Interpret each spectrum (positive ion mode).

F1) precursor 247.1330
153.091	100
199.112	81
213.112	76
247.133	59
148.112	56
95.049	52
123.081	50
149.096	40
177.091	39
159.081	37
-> The ion is C15H19O3+. (p = 1.00). tR 2.5 min.

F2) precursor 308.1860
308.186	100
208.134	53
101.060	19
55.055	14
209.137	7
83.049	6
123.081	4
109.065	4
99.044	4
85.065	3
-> The ion is C17H26NO4+. (p = 0.99). tR 2.8 min.

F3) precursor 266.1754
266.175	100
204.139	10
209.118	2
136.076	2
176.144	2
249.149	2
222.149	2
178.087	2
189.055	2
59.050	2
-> The ion is C15H24NO3+. (p = 1.00). tR 2.3 min.

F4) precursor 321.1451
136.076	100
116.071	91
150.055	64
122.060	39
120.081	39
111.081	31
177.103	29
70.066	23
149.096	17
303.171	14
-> Likely formula C16H20N2O5 ([M+H]+, ion C16H21N2O5+). Likely class: Carboxylic acids and derivatives. (p = 0.96). tR 2.6 min.

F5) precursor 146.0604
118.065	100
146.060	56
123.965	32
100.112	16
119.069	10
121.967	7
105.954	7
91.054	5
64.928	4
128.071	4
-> The ion is C9H8NO+. Likely class: Indoles and derivatives. (p = 1.00). tR 3.0 min.

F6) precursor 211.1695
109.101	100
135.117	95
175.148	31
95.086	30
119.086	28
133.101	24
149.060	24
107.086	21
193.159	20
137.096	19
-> The ion is C13H23O2+. (p = 1.00). tR 3.4 min.

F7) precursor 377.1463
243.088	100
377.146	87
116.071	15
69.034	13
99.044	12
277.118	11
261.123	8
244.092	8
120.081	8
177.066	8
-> Formula C17H20N4O6, ion [M+H]+. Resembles Riboflavin (Cc1cc2nc3c(=O)[nH]c(=O)nc-3n(CC(O)C(O)C(O)CO)c2cc1C) but not peak for peak; possibly an isomer. Class: Organoheterocyclic compounds / Pteridines and derivatives. tR 2.5 min.

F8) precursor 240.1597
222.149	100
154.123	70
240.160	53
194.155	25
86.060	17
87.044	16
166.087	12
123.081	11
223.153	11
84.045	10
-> Likely formula C13H21NO3 ([M+H]+, ion C13H22NO3+). (p = 0.80). tR 3.3 min.

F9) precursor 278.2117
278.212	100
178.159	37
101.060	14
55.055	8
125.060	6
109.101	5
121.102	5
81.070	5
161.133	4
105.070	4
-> The ion is C17H28NO2+. (p = 0.99). tR 3.2 min.

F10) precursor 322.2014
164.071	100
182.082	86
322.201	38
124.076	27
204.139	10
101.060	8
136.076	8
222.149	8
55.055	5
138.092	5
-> The ion is C18H28NO4+. (p = 1.00). tR 2.7 min.

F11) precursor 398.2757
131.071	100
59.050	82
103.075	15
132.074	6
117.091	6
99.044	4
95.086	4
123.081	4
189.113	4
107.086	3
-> Likely formula C18H36O8 ([M+NH4]+, ion C18H40NO8+). Likely class: Organooxygen compounds. (p = 0.96). tR 3.5 min.
Ranked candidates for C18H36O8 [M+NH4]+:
- CC(O)COC(C)COC(C)COC(C)COC(C)COC(C)C(=O)O (in silico) (0.20)
- CC(O)COC(C)COC(C)COC(C)C(=O)OC(C)COC(C)CO (0.03)
- not listed (0.77)

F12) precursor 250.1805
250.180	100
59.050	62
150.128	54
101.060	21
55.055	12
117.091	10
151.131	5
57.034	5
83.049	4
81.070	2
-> The ion is C15H24NO2+. (p = 1.00). tR 2.8 min.

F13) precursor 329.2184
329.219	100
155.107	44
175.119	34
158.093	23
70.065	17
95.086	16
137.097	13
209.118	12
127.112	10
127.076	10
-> Likely formula C15H28N4O4 ([M+H]+, ion C15H29N4O4+). (p = 0.94). tR 2.8 min.

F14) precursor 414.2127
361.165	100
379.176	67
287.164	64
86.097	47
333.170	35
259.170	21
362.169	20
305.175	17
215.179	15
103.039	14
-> The ion is C20H32NO8+. (p = 0.96). tR 3.0 min.

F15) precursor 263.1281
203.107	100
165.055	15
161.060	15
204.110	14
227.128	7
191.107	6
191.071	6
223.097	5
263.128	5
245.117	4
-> The ion is C15H19O4+. (p = 1.00). tR 3.3 min.

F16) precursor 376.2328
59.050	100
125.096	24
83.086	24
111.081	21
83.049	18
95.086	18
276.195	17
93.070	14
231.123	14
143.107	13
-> Likely formula C18H30O7 ([M+NH4]+, ion C18H34NO7+). (p = 0.95). tR 3.5 min.

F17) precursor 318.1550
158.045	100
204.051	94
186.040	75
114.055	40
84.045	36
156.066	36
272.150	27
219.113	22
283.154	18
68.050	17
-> Likely formula C14H23NO7 ([M+H]+, ion C14H24NO7+). Likely class: Carboxylic acids and derivatives. (p = 0.95). tR 2.4 min.

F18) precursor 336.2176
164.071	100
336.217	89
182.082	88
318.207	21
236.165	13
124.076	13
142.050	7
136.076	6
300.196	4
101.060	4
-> The ion is C19H30NO4+. (p = 0.95). tR 3.1 min.

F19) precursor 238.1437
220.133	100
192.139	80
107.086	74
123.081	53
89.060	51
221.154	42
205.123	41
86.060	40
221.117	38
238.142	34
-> The ion is C13H20NO3+. (p = 0.99). tR 3.4 min.

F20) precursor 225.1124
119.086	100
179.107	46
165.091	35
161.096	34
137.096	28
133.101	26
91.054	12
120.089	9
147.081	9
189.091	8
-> The ion is C12H17O4+. (p = 1.00). tR 2.7 min.

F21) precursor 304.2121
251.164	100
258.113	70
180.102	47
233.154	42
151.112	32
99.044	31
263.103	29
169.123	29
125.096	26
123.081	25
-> The ion is C15H30NO5+. (p = 0.98). tR 3.0 min.

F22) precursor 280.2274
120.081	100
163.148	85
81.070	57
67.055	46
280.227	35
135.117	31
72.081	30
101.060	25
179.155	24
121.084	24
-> The ion is C17H30NO2+. (p = 0.98). tR 3.1 min.
Ranked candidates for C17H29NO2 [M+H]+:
- 2-[1-(1-adamantyl)ethylamino]-3-methylbutanoic acid, CC(C)C(NC(C)C12CC3CC(CC(C3)C1)C2)C(=O)O (0.40)
- 2-[1-(1-adamantyl)ethylamino]pentanoic acid, CCCC(NC(C)C12CC3CC(CC(C3)C1)C2)C(=O)O (0.14)
- not listed (0.46)

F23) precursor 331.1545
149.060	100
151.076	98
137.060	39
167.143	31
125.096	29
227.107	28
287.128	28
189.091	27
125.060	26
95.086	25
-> The ion is C19H23O5+. (p = 1.00). tR 3.3 min.

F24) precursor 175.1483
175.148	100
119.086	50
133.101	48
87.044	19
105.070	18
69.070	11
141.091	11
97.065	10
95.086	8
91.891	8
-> The ion is C13H19+. (p = 1.00). tR 3.4 min.

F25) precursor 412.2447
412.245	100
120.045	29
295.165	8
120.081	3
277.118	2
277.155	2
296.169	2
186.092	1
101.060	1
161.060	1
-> Not annotated. tR 2.8 min.

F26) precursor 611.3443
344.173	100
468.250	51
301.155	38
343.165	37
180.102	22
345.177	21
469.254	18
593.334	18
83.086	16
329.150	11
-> Likely formula C33H46N4O7 ([M+H]+, ion C33H47N4O7+). (p = 0.97). tR 3.3 min.

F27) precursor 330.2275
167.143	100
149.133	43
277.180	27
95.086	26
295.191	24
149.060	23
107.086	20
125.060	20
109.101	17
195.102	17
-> Likely formula C17H28O5 ([M+NH4]+, ion C17H32NO5+). (p = 0.93). tR 3.2 min.

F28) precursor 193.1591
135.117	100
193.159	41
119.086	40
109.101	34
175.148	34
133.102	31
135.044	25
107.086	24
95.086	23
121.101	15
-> The ion is C13H21O+. (p = 1.00). tR 3.4 min.

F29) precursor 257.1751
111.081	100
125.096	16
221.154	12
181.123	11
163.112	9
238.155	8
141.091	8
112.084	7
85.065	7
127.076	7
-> The ion is C14H25O4+. (p = 0.99). tR 2.5 min.

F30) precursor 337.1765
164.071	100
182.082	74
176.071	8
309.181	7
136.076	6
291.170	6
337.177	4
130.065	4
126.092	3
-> Ion formula probably C17H25N2O5+. This ion alone may not settle the call. (p = 0.89). tR 3.2 min.

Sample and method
Sample origin: Homo sapiens
Acquired on: Q Exactive
Study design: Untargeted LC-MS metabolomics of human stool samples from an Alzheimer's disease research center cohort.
Material: stool
Title: U19 Stanford ADRC Samples
